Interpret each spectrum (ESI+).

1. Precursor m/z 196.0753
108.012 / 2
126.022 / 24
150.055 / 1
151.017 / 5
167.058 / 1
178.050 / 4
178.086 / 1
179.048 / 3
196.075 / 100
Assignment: C5H14N3O3S+; most likely C5H13N3O3S as [M+H]+. No structure assigned. Class: Organic sulfonic acids and derivatives. Elutes at 0.8 min.
Structure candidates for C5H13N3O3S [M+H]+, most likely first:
  2-[(N,N-dimethylcarbamimidoyl)amino]ethanesulfonic acid, CN(C)C(=N)NCCS(=O)(=O)O, p=0.26
  CCN=C(N)NCCS(=O)(=O)O (in silico), p=0.13
  none of these, p=0.61
Assigned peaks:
  m/z 108.012 C2H6NO2S+ (C3H8N2O lost)
  m/z 126.022 C2H8NO3S+ (C3H6N2 lost)
  m/z 151.017 C3H7N2O3S+ (C2H7N lost)
  m/z 179.048 C5H11N2O3S+ (NH3 lost)
  m/z 196.075 precursor

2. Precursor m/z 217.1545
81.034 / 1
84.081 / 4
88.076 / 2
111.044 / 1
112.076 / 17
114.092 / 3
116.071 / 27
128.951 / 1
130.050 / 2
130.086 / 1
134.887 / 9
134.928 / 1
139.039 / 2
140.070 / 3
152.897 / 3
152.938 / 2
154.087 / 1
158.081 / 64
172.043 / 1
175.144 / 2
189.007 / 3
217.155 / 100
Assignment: Ion formula C10H21N2O3+; adduct and structure open. Class: Carboxylic acids and derivatives. Elutes at 0.7 min.
Assigned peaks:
  m/z 84.081 C5H10N+
  m/z 112.076 C6H10NO+
  m/z 114.092 C6H12NO+
  m/z 116.071 C5H10NO2+
  m/z 140.070 C7H10NO2+ (C3H11NO lost)
  m/z 158.081 C7H12NO3+ (C3H9N lost)
  m/z 217.155 precursor

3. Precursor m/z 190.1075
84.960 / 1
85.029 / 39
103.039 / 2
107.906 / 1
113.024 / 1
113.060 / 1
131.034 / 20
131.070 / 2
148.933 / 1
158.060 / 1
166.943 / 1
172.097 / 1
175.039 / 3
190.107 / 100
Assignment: Ion formula C8H16NO4+; adduct and structure open. Elutes at 0.7 min.
Assigned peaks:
  m/z 85.029 C4H5O2+
  m/z 103.039 C4H7O3+ (C4H9NO lost)
  m/z 131.034 C5H7O4+ (C3H9N lost)
  m/z 131.070 C6H11O3+ (C2H5NO lost)
  m/z 190.107 precursor

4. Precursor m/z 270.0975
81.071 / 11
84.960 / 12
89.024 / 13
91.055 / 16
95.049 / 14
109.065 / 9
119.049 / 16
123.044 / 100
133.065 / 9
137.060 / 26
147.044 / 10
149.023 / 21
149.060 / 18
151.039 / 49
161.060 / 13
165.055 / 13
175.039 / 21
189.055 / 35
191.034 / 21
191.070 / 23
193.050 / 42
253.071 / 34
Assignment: C12H16NO6+; most likely C12H12O6 as [M+NH4]+. No structure assigned. Elutes at 2.9 min.
Assigned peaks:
  m/z 81.071 C6H9+
  m/z 89.024 C3H5O3+
  m/z 91.055 C7H7+
  m/z 95.049 C6H7O+
  m/z 109.065 C7H9O+
  m/z 119.049 C8H7O+
  m/z 123.044 C7H7O2+
  m/z 133.065 C9H9O+
  m/z 137.060 C8H9O2+
  m/z 147.044 C9H7O2+
  m/z 149.023 C8H5O3+
  m/z 149.060 C9H9O2+
  m/z 151.039 C8H7O3+
  m/z 161.060 C10H9O2+
  m/z 165.055 C9H9O3+
  m/z 175.039 C10H7O3+ (C2H9NO3 lost)
  m/z 189.055 C11H9O3+ (CH7NO3 lost)
  m/z 191.034 C10H7O4+ (C2H9NO2 lost)
  m/z 191.070 C11H11O3+ (CH5NO3 lost)
  m/z 193.050 C10H9O4+ (C2H7NO2 lost)
  m/z 253.071 C12H13O6+ (NH3 lost)

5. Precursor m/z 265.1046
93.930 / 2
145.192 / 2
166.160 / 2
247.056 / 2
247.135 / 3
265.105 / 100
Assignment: Not annotated. Elutes at 2.5 min.

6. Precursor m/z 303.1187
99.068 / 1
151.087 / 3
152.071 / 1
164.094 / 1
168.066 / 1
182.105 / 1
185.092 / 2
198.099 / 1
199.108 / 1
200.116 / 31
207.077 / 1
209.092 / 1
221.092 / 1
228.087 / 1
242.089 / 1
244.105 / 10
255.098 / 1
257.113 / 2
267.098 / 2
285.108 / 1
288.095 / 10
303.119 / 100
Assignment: C12H19N2O7+; most likely C12H18N2O7 as [M+H]+. No structure assigned. Class: Carboxylic acids and derivatives. Elutes at 0.7 min.
Structure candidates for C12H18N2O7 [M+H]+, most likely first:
  Mycosporine-2-glycine, COC1=C(NCC(=O)O)CC(O)(CO)CC1=NCC(=O)O, p=0.35
  CNC1=C(OC)C(=NC(C(=O)O)C(=O)O)CC(O)(CO)C1 (in silico), p=0.05
  CCN=C1CC(O)(C(=O)O)C(O)C(NCC(=O)O)=C1OC (in silico), p=0.03
  none of these, p=0.57
Assigned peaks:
  m/z 151.087 C8H11N2O+
  m/z 185.092 C8H13N2O3+
  m/z 244.105 C10H16N2O5+•
  m/z 257.113 C11H17N2O5+ (CH2O2 lost)
  m/z 267.098 C12H15N2O5+ (2 H2O lost)
  m/z 288.095 C11H16N2O7+•
  m/z 303.119 precursor

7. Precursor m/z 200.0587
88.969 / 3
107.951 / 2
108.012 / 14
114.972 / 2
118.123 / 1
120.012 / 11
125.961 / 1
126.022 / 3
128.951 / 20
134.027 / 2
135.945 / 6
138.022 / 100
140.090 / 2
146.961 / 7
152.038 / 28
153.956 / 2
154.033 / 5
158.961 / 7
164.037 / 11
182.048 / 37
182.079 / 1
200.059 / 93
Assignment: C5H14NO5S+; most likely C5H13NO5S as [M+H]+. No structure assigned. Class: Organic sulfonic acids and derivatives. Elutes at 0.6 min.
Structure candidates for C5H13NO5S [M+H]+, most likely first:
  2-[[(2R)-1,1-dihydroxypropan-2-yl]amino]ethanesulfonic acid, CC(NCCS(=O)(=O)O)C(O)O, p=0.12
  2-(2,3-dihydroxypropylamino)ethanesulfonic acid, O=S(=O)(O)CCNCC(O)CO, p=0.03
  none of these, p=0.85
Assigned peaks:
  m/z 108.012 C2H6NO2S+ (C3H8O3 lost)
  m/z 120.012 C3H6NO2S+ (C2H8O3 lost)
  m/z 138.022 C3H8NO3S+ (C2H6O2 lost)
  m/z 152.038 C4H10NO3S+ (CH4O2 lost)
  m/z 164.037 C5H10NO3S+ (2 H2O lost)
  m/z 182.048 C5H12NO4S+ (H2O lost)
  m/z 200.059 precursor

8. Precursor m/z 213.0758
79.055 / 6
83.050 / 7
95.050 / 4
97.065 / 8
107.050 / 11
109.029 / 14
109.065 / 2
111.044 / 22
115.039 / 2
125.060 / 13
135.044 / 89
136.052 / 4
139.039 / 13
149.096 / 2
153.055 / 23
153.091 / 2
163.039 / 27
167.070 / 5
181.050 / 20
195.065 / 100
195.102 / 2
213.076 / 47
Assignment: Ion formula C10H13O5+; adduct and structure open. Elutes at 2.6 min.
Assigned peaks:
  m/z 79.055 C6H7+
  m/z 83.050 C5H7O+
  m/z 95.050 C6H7O+
  m/z 97.065 C6H9O+
  m/z 107.050 C7H7O+
  m/z 109.029 C6H5O2+
  m/z 111.044 C6H7O2+
  m/z 125.060 C7H9O2+ (C3H4O3 lost)
  m/z 135.044 C8H7O2+ (C2H6O3 lost)
  m/z 139.039 C7H7O3+ (C3H6O2 lost)
  m/z 153.055 C8H9O3+ (C2H4O2 lost)
  m/z 163.039 C9H7O3+ (CH6O2 lost)
  m/z 167.070 C9H11O3+ (CH2O2 lost)
  m/z 181.050 C9H9O4+ (CH4O lost)
  m/z 195.065 C10H11O4+ (H2O lost)
  m/z 213.076 precursor

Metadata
Organism: Stachytarpheta cayennensis
Acquired on: Q Exactive
Sample: latitude and longitude as deposited: 21.64 N, 158.07 W; extract: methanol-water (4:1); material: plant; method: C18 reverse phase, positive mode, Q Exactive
Dataset: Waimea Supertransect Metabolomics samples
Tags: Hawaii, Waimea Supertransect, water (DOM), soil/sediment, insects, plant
